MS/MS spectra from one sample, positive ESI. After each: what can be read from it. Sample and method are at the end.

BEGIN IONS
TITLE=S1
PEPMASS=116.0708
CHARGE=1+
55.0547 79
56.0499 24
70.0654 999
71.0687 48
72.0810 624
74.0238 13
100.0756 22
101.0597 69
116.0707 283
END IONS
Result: The ion is C5H10NO2+. Likely class: Carboxylic acids and derivatives. Possibly formed in the source. Eluted at 0.3 min.
Peak assignments: 55.0547 C4H7+ loss of CH3NO2; 70.0654 C4H8N+ loss of CH2O2; 72.0810 C4H10N+ loss of CO2; 116.0707 C5H10NO2+ (precursor)

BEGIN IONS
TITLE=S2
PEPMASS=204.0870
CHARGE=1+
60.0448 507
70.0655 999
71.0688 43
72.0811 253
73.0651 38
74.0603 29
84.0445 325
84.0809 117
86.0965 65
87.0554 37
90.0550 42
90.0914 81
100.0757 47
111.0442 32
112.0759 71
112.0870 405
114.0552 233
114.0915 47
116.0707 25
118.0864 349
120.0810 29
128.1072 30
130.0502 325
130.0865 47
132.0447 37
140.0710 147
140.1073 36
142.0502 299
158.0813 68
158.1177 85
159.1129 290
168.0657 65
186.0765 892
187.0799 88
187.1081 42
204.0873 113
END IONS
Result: The ion is C8H14NO5+. Eluted at 0.3 min.
Peak assignments: 60.0448 C2H6NO+; 70.0655 C4H8N+; 72.0811 C4H10N+; 84.0445 C4H6NO+; 84.0809 C5H10N+; 86.0965 C5H12N+; 90.0550 C3H8NO2+; 90.0914 C4H12NO+; 100.0757 C5H10NO+; 112.0759 C6H10NO+ loss of C2H4O4; 114.0552 C5H8NO2+ loss of C3H6O3; 118.0864 C5H12NO2+ loss of C3H2O3; 130.0502 C5H8NO3+ loss of C3H6O2; 130.0865 C6H12NO2+ loss of C2H2O3; 140.0710 C7H10NO2+ loss of CH2O2 + H2O; 142.0502 C6H8NO3+ loss of C2H6O2; 158.0813 C7H12NO3+ loss of CH2O2; 168.0657 C8H10NO3+ loss of 2 H2O; 186.0765 C8H12NO4+ loss of H2O; 204.0873 C8H14NO5+ (precursor)

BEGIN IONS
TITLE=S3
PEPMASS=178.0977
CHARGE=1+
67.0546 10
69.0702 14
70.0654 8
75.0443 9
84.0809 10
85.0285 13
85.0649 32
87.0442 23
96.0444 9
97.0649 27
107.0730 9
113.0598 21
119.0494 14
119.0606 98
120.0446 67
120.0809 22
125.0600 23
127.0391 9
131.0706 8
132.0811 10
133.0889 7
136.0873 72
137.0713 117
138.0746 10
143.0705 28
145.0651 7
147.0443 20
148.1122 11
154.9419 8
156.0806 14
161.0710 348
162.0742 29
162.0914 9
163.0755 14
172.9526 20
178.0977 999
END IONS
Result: The ion is C9H12N3O+. Eluted at 0.4 min.
Peak assignments: 69.0702 C5H9+; 85.0649 C5H9O+ loss of C4H3N3; 97.0649 C6H9O+ loss of C3H3N3; 119.0494 C8H7O+ loss of CH5N3; 119.0606 C7H7N2+ loss of C2H5NO; 120.0446 C7H6NO+ loss of C2H6N2; 120.0809 C8H10N+ loss of CH2N2O; 136.0873 C7H10N3+ loss of C2H2O; 137.0713 C7H9N2O+ loss of C2H3N; 161.0710 C9H9N2O+ loss of NH3; 178.0977 C9H12N3O+ (precursor)

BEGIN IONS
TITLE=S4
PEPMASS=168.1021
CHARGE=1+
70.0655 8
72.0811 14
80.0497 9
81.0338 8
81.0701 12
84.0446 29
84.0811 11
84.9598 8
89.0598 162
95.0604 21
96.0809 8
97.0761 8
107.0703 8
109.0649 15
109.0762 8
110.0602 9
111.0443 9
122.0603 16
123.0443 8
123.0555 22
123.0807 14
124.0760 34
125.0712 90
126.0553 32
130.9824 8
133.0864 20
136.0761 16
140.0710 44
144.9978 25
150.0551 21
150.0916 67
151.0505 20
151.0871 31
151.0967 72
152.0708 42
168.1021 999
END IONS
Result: The ion is C9H14NO2+. Eluted at 0.4 min.
Peak assignments: 70.0655 C4H8N+ loss of C5H6O2; 72.0811 C4H10N+ loss of C5H4O2; 80.0497 C5H6N+ loss of C4H8O2; 81.0338 C5H5O+ loss of C4H9NO; 81.0701 C6H9+ loss of C3H5NO2; 84.0446 C4H6NO+ loss of C5H8O; 84.0811 C5H10N+ loss of C4H4O2; 96.0809 C6H10N+ loss of C3H4O2; 109.0649 C7H9O+ loss of C2H5NO; 110.0602 C6H8NO+ loss of C3H6O; 111.0443 C6H7O2+ loss of C3H7N; 122.0603 C7H8NO+ loss of C2H6O; 123.0443 C7H7O2+ loss of C2H7N; 123.0807 C8H11O+ loss of CH3NO; 124.0760 C7H10NO+ loss of C2H4O; 126.0553 C6H8NO2+ loss of C3H6; 136.0761 C8H10NO+ loss of CH4O; 140.0710 C7H10NO2+ loss of C2H4; 150.0916 C9H12NO+ loss of H2O; 152.0708 C8H10NO2+ loss of CH4; 168.1021 C9H14NO2+ (precursor)

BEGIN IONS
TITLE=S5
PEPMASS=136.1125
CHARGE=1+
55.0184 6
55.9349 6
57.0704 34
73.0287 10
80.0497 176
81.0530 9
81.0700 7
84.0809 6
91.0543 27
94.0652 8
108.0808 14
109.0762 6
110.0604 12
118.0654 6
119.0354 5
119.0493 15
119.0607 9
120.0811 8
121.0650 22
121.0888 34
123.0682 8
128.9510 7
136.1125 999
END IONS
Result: The ion is C9H14N+. Eluted at 0.4 min.
Peak assignments: 57.0704 C4H9+ loss of C5H5N; 80.0497 C5H6N+ loss of C4H8; 81.0700 C6H9+ loss of C3H5N; 91.0543 C7H7+ loss of C2H7N; 94.0652 C6H8N+ loss of C3H6; 108.0808 C7H10N+ loss of C2H4; 120.0811 C8H10N+ loss of CH4; 121.0888 C8H11N+•; 136.1125 C9H14N+ (precursor)

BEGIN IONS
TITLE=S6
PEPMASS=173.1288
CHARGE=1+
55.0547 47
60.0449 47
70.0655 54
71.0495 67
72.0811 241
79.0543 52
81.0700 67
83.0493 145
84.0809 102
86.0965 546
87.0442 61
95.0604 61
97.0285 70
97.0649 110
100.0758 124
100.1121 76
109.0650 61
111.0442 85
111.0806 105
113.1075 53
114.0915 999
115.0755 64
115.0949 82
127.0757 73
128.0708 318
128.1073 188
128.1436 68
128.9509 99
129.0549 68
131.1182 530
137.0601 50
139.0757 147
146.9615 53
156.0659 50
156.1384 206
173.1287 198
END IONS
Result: Ion C8H17N2O2+, likely [M+H]+ of C8H16N2O2; structure open. Likely class: Carboxylic acids and derivatives. Eluted at 0.5 min.
Peak assignments: 55.0547 C4H7+; 60.0449 C2H6NO+; 70.0655 C4H8N+; 71.0495 C4H7O+; 72.0811 C4H10N+; 79.0543 C6H7+ loss of C2H10N2O2; 81.0700 C6H9+ loss of C2H8N2O2; 83.0493 C5H7O+ loss of C3H10N2O; 84.0809 C5H10N+ loss of C3H7NO2; 86.0965 C5H12N+ loss of C3H5NO2; 87.0442 C4H7O2+ loss of C4H10N2; 95.0604 C5H7N2+ loss of C3H10O2; 97.0649 C6H9O+ loss of C2H8N2O; 100.0758 C5H10NO+ loss of C3H7NO; 100.1121 C6H14N+ loss of C2H3NO2; 109.0650 C7H9O+ loss of CH8N2O; 111.0806 C7H11O+ loss of CH6N2O; 113.1075 C6H13N2+ loss of C2H4O2; 114.0915 C6H12NO+ loss of C2H5NO; 115.0755 C6H11O2+ loss of C2H6N2; 127.0757 C7H11O2+ loss of CH6N2; 128.0708 C6H10NO2+ loss of C2H7N; 128.1073 C7H14NO+ loss of CH3NO; 131.1182 C6H15N2O+ loss of C2H2O; 173.1287 C8H17N2O2+ (precursor)
Ranked candidates for C8H16N2O2 [M+H]+: N-(4-acetamidobutyl)acetamide, CC(=O)NCCCCNC(C)=O: 0.30; other: 0.70

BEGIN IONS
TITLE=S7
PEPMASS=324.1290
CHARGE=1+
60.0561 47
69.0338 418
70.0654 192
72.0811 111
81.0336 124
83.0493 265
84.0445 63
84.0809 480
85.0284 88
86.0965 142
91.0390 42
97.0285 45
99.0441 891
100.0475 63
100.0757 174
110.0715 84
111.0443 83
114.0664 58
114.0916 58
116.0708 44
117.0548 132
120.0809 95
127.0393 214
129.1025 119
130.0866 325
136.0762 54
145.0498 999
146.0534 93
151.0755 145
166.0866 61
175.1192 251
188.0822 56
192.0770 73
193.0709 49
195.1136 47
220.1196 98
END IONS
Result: The ion is C12H22NO9+. Eluted at 0.5 min.
Peak assignments: 69.0338 C4H5O+; 81.0336 C5H5O+; 83.0493 C5H7O+; 85.0284 C4H5O2+; 91.0390 C3H7O3+; 97.0285 C5H5O2+; 99.0441 C5H7O2+; 111.0443 C6H7O2+; 117.0548 C5H9O3+; 127.0393 C6H7O3+; 145.0498 C6H9O4+; 151.0755 C9H11O2+; 166.0866 C9H12NO2+; 193.0709 C7H13O6+

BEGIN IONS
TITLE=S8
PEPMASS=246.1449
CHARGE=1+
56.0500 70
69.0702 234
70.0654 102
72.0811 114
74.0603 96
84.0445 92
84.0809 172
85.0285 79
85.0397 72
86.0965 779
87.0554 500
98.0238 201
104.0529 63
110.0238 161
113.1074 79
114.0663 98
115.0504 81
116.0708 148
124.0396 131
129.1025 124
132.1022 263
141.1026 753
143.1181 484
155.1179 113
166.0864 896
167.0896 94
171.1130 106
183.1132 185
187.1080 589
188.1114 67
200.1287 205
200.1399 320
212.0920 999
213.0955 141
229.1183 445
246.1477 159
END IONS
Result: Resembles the [M+H]+ spectrum of aspartylleucine (CC(C)CC(NC(=O)C(N)CC(=O)O)C(=O)O, m/z 247.1288); the precursor differs by +HN -O. 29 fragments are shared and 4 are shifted. Formula C10H19N3O4, [M+H]+. Suggests O replaced by NH (such as acid to amide). The scaffold is a hypothesis. Eluted at 0.5 min.
Peak assignments: 56.0500 C3H6N+; 69.0702 C5H9+; 70.0654 C4H8N+; 72.0811 C4H10N+; 74.0603 C3H8NO+; 84.0445 C4H6NO+; 84.0809 C5H10N+; 85.0397 C3H5N2O+; 86.0965 C5H12N+; 87.0554 C3H7N2O+; 98.0238 C4H4NO2+; 110.0238 C5H4NO2+; 113.1074 C6H13N2+; 114.0663 C4H8N3O+; 115.0504 C4H7N2O2+; 116.0708 C5H10NO2+; 124.0396 C6H6NO2+; 129.1025 C6H13N2O+; 132.1022 C6H14NO2+; 141.1026 C7H13N2O+; 143.1181 C7H15N2O+; 155.1179 C8H15N2O+ loss of C2H5NO3; 166.0864 C9H12NO2+ loss of CH8N2O2; 183.1132 C9H15N2O2+ loss of CH5NO2; 187.1080 C8H15N2O3+ loss of C2H5NO; 200.1399 C9H18N3O2+ loss of CH2O2; 229.1183 C10H17N2O4+ loss of NH3; 246.1477 C10H20N3O4+ (precursor)

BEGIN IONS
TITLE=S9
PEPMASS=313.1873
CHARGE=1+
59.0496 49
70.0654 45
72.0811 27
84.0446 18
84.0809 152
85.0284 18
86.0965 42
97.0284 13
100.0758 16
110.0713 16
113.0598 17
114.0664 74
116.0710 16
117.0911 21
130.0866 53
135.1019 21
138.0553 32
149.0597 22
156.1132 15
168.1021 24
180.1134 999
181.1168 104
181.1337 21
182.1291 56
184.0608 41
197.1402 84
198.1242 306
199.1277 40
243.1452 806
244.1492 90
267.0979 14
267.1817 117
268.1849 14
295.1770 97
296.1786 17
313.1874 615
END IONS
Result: Ion C14H25N4O4+, likely [M+H]+ of C14H24N4O4; structure open. Likely class: Carboxylic acids and derivatives. Eluted at 0.5 min.
Peak assignments: 59.0496 C3H7O+; 70.0654 C4H8N+; 84.0809 C5H10N+; 86.0965 C5H12N+; 114.0664 C4H8N3O+; 130.0866 C6H12NO2+; 180.1134 C9H14N3O+; 182.1291 C9H16N3O+; 184.0608 C8H10NO4+; 197.1402 C9H17N4O+; 198.1242 C9H16N3O2+; 243.1452 C10H19N4O3+ loss of C4H6O; 267.1817 C13H23N4O2+ loss of CH2O2; 295.1770 C14H23N4O3+ loss of H2O; 313.1874 C14H25N4O4+ (precursor)

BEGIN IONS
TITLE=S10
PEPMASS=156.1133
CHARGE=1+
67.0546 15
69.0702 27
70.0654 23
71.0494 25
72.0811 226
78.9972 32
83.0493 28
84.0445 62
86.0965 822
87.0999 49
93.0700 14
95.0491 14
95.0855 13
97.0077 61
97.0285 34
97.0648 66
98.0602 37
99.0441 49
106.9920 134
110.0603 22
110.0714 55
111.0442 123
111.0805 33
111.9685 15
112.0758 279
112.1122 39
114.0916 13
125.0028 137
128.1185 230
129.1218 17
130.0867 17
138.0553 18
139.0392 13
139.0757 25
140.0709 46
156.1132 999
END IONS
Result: The ion is C7H14N3O+. Eluted at 0.5 min.
Peak assignments: 72.0811 C4H10N+ loss of C3H4N2O; 84.0445 C4H6NO+ loss of C3H8N2; 86.0965 C5H12N+ loss of C2H2N2O; 97.0648 C6H9O+ loss of CH5N3; 98.0602 C5H8NO+ loss of C2H6N2; 110.0714 C5H8N3+ loss of C2H6O; 112.0758 C6H10NO+ loss of CH4N2; 128.1185 C6H14N3+ loss of CO; 156.1132 C7H14N3O+ (precursor)

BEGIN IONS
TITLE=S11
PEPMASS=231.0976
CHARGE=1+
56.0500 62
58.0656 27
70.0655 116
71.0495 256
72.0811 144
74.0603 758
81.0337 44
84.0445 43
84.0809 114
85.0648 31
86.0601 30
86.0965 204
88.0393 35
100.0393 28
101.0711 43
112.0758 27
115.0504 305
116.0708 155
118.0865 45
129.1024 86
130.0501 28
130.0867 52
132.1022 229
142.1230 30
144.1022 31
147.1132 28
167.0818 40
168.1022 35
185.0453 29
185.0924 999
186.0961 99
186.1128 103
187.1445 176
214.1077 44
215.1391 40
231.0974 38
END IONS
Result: Ion C9H15N2O5+, likely [M+H]+ of C9H14N2O5; structure open. Eluted at 0.6 min.
Peak assignments: 56.0500 C3H6N+; 70.0655 C4H8N+; 71.0495 C4H7O+; 72.0811 C4H10N+; 74.0603 C3H8NO+; 81.0337 C5H5O+; 84.0445 C4H6NO+; 84.0809 C5H10N+; 86.0965 C5H12N+; 101.0711 C4H9N2O+; 115.0504 C4H7N2O2+; 116.0708 C5H10NO2+; 118.0865 C5H12NO2+; 129.1024 C6H13N2O+; 130.0867 C6H12NO2+; 132.1022 C6H14NO2+ loss of C3HNO3; 167.0818 C8H11N2O2+ loss of CH2O2 + H2O; 185.0924 C8H13N2O3+ loss of CH2O2; 231.0974 C9H15N2O5+ (precursor)

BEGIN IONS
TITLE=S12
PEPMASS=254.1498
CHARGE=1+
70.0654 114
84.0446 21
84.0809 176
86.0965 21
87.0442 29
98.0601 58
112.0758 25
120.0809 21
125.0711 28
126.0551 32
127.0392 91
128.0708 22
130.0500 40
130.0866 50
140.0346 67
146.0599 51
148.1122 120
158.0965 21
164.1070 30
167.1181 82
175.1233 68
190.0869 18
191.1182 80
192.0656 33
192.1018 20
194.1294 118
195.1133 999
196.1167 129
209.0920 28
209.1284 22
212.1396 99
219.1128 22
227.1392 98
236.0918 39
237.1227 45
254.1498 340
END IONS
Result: Tentative composition C12H20N3O3+. Eluted at 0.7 min.
Peak assignments: 70.0654 C4H8N+; 84.0809 C5H10N+; 98.0601 C5H8NO+; 127.0392 C6H7O3+; 130.0500 C5H8NO3+; 130.0866 C6H12NO2+; 140.0346 C6H6NO3+; 146.0599 C9H8NO+; 148.1122 C10H14N+; 167.1181 C9H15N2O+ loss of C3H5NO2; 175.1233 C11H15N2+ loss of CH5NO3; 191.1182 C11H15N2O+ loss of CH5NO2; 194.1294 C10H16N3O+ loss of C2H4O2; 195.1133 C10H15N2O2+ loss of C2H5NO; 212.1396 C10H18N3O2+ loss of C2H2O; 227.1392 C11H19N2O3+ loss of HCN; 254.1498 C12H20N3O3+ (precursor)

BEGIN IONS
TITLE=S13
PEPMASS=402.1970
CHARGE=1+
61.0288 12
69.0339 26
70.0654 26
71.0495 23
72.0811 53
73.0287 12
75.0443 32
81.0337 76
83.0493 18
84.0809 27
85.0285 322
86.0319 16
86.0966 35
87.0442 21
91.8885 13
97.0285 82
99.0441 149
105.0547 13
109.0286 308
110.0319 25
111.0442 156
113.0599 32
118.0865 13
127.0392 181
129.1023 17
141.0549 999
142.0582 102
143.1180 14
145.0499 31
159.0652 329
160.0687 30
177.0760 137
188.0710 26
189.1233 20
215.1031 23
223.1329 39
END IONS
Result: Ion C15H32NO11+, likely [M+NH4]+ of C15H28O11; structure open. Likely class: Organooxygen compounds. Eluted at 1.0 min.
Peak assignments: 81.0337 C5H5O+; 85.0285 C4H5O2+; 97.0285 C5H5O2+; 99.0441 C5H7O2+; 109.0286 C6H5O2+; 111.0442 C6H7O2+; 127.0392 C6H7O3+; 141.0549 C7H9O3+; 159.0652 C7H11O4+; 177.0760 C7H13O5+

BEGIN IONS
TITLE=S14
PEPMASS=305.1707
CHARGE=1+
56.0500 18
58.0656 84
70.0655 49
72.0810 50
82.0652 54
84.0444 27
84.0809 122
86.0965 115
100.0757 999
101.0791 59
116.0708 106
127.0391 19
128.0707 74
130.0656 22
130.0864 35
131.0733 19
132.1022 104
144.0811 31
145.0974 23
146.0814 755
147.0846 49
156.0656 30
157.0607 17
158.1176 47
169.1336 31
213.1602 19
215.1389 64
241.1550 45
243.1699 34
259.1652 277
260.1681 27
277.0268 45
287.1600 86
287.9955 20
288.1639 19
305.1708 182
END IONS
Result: Ion C13H25N2O6+, likely [M+H]+ of C13H24N2O6; structure open. Likely class: Carboxylic acids and derivatives. Eluted at 1.1 min.
Peak assignments: 58.0656 C3H8N+; 70.0655 C4H8N+; 72.0810 C4H10N+; 82.0652 C5H8N+; 84.0809 C5H10N+; 86.0965 C5H12N+; 100.0757 C5H10NO+; 116.0708 C5H10NO2+; 128.0707 C6H10NO2+; 132.1022 C6H14NO2+; 146.0814 C6H12NO3+; 158.1176 C8H16NO2+; 215.1389 C10H19N2O3+ loss of C3H6O3; 241.1550 C12H21N2O3+ loss of CH2O2 + H2O; 259.1652 C12H23N2O4+ loss of CH2O2; 287.1600 C13H23N2O5+ loss of H2O; 305.1708 C13H25N2O6+ (precursor)
Ranked candidates for C13H24N2O6 [M+H]+: CCC(C)C(NC(=O)C(NC(C)C(=O)O)C(C)O)C(=O)O (in silico): 0.05; CCC(C)C(NC(=O)C(C)NC(C(=O)O)C(C)O)C(=O)O (in silico): 0.05; other: 0.90

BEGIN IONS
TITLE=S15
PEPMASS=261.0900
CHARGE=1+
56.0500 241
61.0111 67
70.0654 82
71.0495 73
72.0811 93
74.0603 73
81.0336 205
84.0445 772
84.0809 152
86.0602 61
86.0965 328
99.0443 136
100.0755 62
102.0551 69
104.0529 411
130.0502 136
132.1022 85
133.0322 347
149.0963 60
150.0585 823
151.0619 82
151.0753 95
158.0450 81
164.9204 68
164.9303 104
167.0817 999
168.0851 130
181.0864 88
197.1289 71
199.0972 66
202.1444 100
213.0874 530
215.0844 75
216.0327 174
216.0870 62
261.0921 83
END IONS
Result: Ion C10H17N2O4S+, likely [M+H]+ of C10H16N2O4S; structure open. Likely class: Carboxylic acids and derivatives. Eluted at 1.1 min.
Peak assignments: 56.0500 C3H6N+; 61.0111 C2H5S+; 70.0654 C4H8N+; 71.0495 C4H7O+; 72.0811 C4H10N+; 74.0603 C3H8NO+; 81.0336 C5H5O+; 84.0445 C4H6NO+; 84.0809 C5H10N+; 86.0602 C4H8NO+; 86.0965 C5H12N+; 99.0443 C5H7O2+; 100.0755 C5H10NO+; 102.0551 C4H8NO2+; 104.0529 C4H10NS+; 130.0502 C5H8NO3+; 132.1022 C6H14NO2+; 133.0322 C5H9O2S+; 150.0585 C5H12NO2S+; 151.0753 C9H11O2+; 158.0450 C6H8NO4+; 167.0817 C8H11N2O2+ loss of C2H6O2S; 181.0864 C10H13O3+ loss of H4N2OS; 197.1289 C10H17N2O2+ loss of O2S; 199.0972 C10H15O4+ loss of H2N2S; 213.0874 C9H13N2O4+ loss of CH4S; 215.0844 C9H15N2O2S+ loss of CH2O2; 216.0327 C8H10NO4S+ loss of C2H7N; 261.0921 C10H17N2O4S+ (precursor)
Ranked candidates for C10H16N2O4S [M+H]+: PyroGlu-Met, CSCCC(NC(=O)C1CCC(=O)N1)C(=O)O: 0.30; other: 0.70

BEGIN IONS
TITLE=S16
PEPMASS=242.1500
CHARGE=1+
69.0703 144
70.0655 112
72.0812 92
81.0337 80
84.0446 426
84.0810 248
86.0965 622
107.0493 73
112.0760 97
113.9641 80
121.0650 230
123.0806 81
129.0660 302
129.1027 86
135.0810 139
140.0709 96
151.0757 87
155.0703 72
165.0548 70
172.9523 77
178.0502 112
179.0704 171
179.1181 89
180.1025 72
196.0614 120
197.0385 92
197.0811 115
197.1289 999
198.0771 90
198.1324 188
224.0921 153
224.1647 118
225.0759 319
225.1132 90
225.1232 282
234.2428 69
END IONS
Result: Ion C11H20N3O3+, likely [M+H]+ of C11H19N3O3; structure open. Likely class: Carboxylic acids and derivatives. Eluted at 1.2 min.
Peak assignments: 69.0703 C5H9+; 70.0655 C4H8N+; 72.0812 C4H10N+; 81.0337 C5H5O+; 84.0446 C4H6NO+; 84.0810 C5H10N+; 86.0965 C5H12N+; 107.0493 C7H7O+; 112.0760 C6H10NO+; 121.0650 C8H9O+; 123.0806 C8H11O+; 129.0660 C5H9N2O2+; 129.1027 C6H13N2O+; 135.0810 C9H11O+; 140.0709 C7H10NO2+; 151.0757 C9H11O2+ loss of C2H9N3O; 155.0703 C8H11O3+ loss of C3H9N3; 179.1181 C10H15N2O+ loss of CH5NO2; 180.1025 C10H14NO2+ loss of CH6N2O; 197.1289 C10H17N2O2+ loss of CH3NO; 225.1232 C11H17N2O3+ loss of NH3
Ranked candidates for C11H19N3O3 [M+H]+: CC(C)CC1NC(=O)C(CCC(N)=O)NC1=O: 0.31; CC(C)CC(NC(=O)C1CCC(=O)N1)C(N)=O: 0.06; CCCCC(NC(=O)C1CCC(=O)N1)C(N)=O: 0.05; 2-amino-N-(2,6-dioxopiperidin-3-yl)hexanamide, CCCCC(N)C(=O)NC1CCC(=O)NC1=O: 0.03; other: 0.55

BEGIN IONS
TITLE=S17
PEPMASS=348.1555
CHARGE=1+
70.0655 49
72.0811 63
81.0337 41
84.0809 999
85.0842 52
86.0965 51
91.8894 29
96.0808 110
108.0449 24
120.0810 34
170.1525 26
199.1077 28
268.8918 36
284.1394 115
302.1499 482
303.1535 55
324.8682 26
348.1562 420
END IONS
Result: Tentative composition C17H22N3O5+. Another ion of the same compound would help confirm this. Eluted at 1.4 min.
Peak assignments: 70.0655 C4H8N+; 72.0811 C4H10N+; 81.0337 C5H5O+; 84.0809 C5H10N+; 86.0965 C5H12N+; 96.0808 C6H10N+; 284.1394 C16H18N3O2+ loss of CH2O2 + H2O; 302.1499 C16H20N3O3+ loss of CH2O2; 348.1562 C17H22N3O5+ (precursor)

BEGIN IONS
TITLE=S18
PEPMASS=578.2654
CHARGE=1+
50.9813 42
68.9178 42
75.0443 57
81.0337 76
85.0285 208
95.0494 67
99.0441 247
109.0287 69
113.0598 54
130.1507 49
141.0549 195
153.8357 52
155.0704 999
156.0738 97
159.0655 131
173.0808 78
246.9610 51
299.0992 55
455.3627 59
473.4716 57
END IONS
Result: Ion C22H44NO16+, likely [M+NH4]+ of C22H40O16; structure open. Likely class: Organooxygen compounds. Eluted at 1.6 min.
Peak assignments: 75.0443 C3H7O2+; 81.0337 C5H5O+; 85.0285 C4H5O2+; 95.0494 C6H7O+; 99.0441 C5H7O2+; 109.0287 C6H5O2+; 113.0598 C6H9O2+; 141.0549 C7H9O3+; 155.0704 C8H11O3+; 159.0655 C7H11O4+; 173.0808 C8H13O4+
Ranked candidates for C22H40O16 [M+NH4]+: OCC1OC(COCC2C(CO)OC(COCC3C(CO)OC(O)C(O)C3O)C(O)C2O)C(O)C(O)C1O: 0.15; other: 0.85

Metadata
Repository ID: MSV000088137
